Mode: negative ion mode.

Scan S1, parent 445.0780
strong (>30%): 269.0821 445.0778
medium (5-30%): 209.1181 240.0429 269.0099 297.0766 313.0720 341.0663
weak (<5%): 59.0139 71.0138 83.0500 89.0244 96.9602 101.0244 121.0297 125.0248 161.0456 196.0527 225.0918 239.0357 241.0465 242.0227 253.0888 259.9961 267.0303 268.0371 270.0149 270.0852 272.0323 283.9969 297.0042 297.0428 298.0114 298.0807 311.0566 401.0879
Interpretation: Ion C21H17O11-, likely [M-H]- of C21H18O11; structure open. Estimated probability 0.95. CE 27.5.
Annotated peaks: 445.0778: C21H17O11- precursor; 313.0720: C17H13O6-; 311.0566: C17H11O6-; 297.0766: C17H13O5-; 269.0821: C16H13O4-; 240.0429: C14H8O4-•; 225.0918: C15H13O2-; 125.0248: C6H5O3-; 59.0139: C2H3O2-

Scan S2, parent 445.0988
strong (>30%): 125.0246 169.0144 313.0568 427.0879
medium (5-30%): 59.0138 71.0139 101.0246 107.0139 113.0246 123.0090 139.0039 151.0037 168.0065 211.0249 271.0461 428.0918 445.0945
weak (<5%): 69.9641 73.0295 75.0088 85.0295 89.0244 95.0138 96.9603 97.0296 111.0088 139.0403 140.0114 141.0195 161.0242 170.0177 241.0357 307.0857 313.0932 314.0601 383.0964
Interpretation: Composition C18H21O13-; not identified further. Estimated probability 1.00. CE 27.5.
Annotated peaks: 445.0945: C18H21O13- precursor; 427.0879: C18H19O12-; 313.0568: C13H13O9-; 271.0461: C11H11O8-; 211.0249: C9H7O6-; 169.0144: C7H5O5-; 125.0246: C6H5O3-; 113.0246: C5H5O3-; 101.0246: C4H5O3-; 89.0244: C3H5O3-; 85.0295: C4H5O2-; 71.0139: C3H3O2-; 59.0138: C2H3O2-

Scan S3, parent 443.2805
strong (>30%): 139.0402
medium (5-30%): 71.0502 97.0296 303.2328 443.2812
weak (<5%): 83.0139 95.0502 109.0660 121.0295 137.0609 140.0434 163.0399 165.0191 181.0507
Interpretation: Composition C27H39O5-; not identified further. Estimated probability 1.00. CE 27.5.
Annotated peaks: 443.2812: C27H39O5- precursor; 303.2328: C20H31O2-; 181.0507: C9H9O4-; 139.0402: C7H7O3-; 97.0296: C5H5O2-; 71.0502: C4H7O-

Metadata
Organism listed for the study: Syzygium hancei
Mass spectrometer: Q Exactive
Study: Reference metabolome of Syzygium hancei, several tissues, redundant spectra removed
